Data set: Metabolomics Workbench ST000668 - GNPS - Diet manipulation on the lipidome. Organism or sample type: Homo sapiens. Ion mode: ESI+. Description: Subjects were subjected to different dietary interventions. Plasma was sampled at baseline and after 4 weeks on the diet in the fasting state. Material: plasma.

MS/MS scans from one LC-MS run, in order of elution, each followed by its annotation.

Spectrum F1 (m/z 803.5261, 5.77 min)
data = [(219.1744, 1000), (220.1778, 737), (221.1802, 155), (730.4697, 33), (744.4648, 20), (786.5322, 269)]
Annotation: No annotation.

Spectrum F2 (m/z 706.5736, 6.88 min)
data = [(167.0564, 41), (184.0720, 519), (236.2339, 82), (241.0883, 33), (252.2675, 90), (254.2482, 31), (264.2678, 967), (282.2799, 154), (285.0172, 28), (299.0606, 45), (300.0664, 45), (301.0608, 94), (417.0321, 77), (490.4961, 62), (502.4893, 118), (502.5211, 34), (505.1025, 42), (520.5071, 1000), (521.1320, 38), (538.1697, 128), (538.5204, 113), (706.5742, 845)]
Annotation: Lipid: PC O-31:0 (C39H80NO7P, [M+H]+).
Peak assignments: 706.5742 C39H81NO7P+ (precursor); 538.5204 C34H68NO3+; 520.5071 C34H66NO2+; 490.4961 C33H64NO+; 282.2799 C18H36NO+; 264.2678 C18H34N+; 252.2675 C17H34N+; 184.0720 C5H15NO4P+
